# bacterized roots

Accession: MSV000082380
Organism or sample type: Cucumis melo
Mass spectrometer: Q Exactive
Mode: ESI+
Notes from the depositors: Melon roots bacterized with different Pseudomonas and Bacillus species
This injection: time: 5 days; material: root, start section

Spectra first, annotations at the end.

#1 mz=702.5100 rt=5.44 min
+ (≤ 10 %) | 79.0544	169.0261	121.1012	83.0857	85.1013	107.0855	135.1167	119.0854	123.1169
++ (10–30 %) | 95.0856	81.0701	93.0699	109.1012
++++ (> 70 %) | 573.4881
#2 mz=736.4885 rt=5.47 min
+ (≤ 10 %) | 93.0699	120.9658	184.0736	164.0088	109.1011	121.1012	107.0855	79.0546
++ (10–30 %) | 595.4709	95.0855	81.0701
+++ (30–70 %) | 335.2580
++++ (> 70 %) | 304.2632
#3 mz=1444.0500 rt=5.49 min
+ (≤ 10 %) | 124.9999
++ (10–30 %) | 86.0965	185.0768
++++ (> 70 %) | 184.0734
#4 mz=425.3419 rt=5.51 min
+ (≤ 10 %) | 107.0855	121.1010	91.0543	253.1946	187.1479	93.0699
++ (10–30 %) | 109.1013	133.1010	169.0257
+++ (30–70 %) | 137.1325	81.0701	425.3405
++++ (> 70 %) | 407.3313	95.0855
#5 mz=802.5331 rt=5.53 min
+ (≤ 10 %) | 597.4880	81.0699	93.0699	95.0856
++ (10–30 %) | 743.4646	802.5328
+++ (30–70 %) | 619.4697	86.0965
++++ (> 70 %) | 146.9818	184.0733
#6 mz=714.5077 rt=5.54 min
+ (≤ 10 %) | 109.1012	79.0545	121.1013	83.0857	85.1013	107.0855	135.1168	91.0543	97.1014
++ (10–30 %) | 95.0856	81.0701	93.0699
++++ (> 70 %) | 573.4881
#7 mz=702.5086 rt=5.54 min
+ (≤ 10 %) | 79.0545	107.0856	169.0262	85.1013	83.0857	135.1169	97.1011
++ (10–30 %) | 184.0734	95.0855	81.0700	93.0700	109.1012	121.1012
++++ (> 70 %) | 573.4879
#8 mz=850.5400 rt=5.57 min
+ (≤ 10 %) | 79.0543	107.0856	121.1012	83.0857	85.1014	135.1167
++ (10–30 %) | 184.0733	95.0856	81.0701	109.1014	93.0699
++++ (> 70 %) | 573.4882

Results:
1 (702.5100): Ion formula C38H73NO8P+; adduct and structure open. Estimated probability 0.99.
Assigned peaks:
m/z 573.4881 C37H65O4+
m/z 169.0261 C4H10O5P+
m/z 135.1167 C10H15+
m/z 123.1169 C9H15+
m/z 121.1012 C9H13+
m/z 119.0854 C9H11+
m/z 109.1012 C8H13+
m/z 107.0855 C8H11+
m/z 95.0856 C7H11+
m/z 93.0699 C7H9+
m/z 85.1013 C6H13+
m/z 83.0857 C6H11+
m/z 81.0701 C6H9+
m/z 79.0544 C6H7+
2 (736.4885): Ion formula C41H71NO8P+; adduct and structure open.
Assigned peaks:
m/z 335.2580 C21H35O3+
m/z 304.2632 C20H34NO+
m/z 184.0736 C5H15NO4P+
m/z 121.1012 C9H13+
m/z 109.1011 C8H13+
m/z 107.0855 C8H11+
m/z 95.0855 C7H11+
m/z 93.0699 C7H9+
m/z 81.0701 C6H9+
m/z 79.0546 C6H7+
3 (1444.0500): No annotation.
4 (425.3419): Ion formula C29H45O2+; adduct and structure open.
Assigned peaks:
m/z 425.3405 precursor
m/z 407.3313 C29H43O+
m/z 253.1946 C19H25+
m/z 187.1479 C14H19+
m/z 137.1325 C10H17+
m/z 133.1010 C10H13+
m/z 121.1010 C9H13+
m/z 109.1013 C8H13+
m/z 107.0855 C8H11+
m/z 95.0855 C7H11+
m/z 93.0699 C7H9+
m/z 91.0543 C7H7+
m/z 81.0701 C6H9+
5 (802.5331): Lipid PC 36:5 (C44H78NO8P, [M+Na]+); chains and positions are not fixed.
Assigned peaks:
m/z 802.5328 precursor
m/z 743.4646 C41H69NaO8P+
m/z 146.9818 C2H5NaO4P+
m/z 95.0856 C7H11+
m/z 93.0699 C7H9+
m/z 86.0965 C5H12N+
m/z 81.0699 C6H9+
6 (714.5077): Level 3: PE 34:3 | C39H72NO8P | [M+H]+.
Assigned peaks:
m/z 573.4881 C37H65O4+
m/z 135.1168 C10H15+
m/z 121.1013 C9H13+
m/z 109.1012 C8H13+
m/z 107.0855 C8H11+
m/z 97.1014 C7H13+
m/z 95.0856 C7H11+
m/z 93.0699 C7H9+
m/z 91.0543 C7H7+
m/z 85.1013 C6H13+
m/z 83.0857 C6H11+
m/z 81.0701 C6H9+
m/z 79.0545 C6H7+
7 (702.5086): Ion formula C38H73NO8P+; adduct and structure open.
Assigned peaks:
m/z 573.4879 C37H65O4+
m/z 184.0734 C5H15NO4P+
m/z 169.0262 C4H10O5P+
m/z 135.1169 C10H15+
m/z 121.1012 C9H13+
m/z 109.1012 C8H13+
m/z 107.0856 C8H11+
m/z 97.1011 C7H13+
m/z 95.0855 C7H11+
m/z 93.0700 C7H9+
m/z 85.1013 C6H13+
m/z 83.0857 C6H11+
m/z 81.0700 C6H9+
m/z 79.0545 C6H7+
8 (850.5400): Ion formula C43H81NO13P+; adduct and structure open. Estimated probability 0.99.
Assigned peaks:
m/z 573.4882 C37H65O4+
m/z 184.0733 C5H15NO4P+
m/z 135.1167 C10H15+
m/z 121.1012 C9H13+
m/z 109.1014 C8H13+
m/z 107.0856 C8H11+
m/z 95.0856 C7H11+
m/z 93.0699 C7H9+
m/z 85.1014 C6H13+
m/z 83.0857 C6H11+
m/z 81.0701 C6H9+
m/z 79.0543 C6H7+
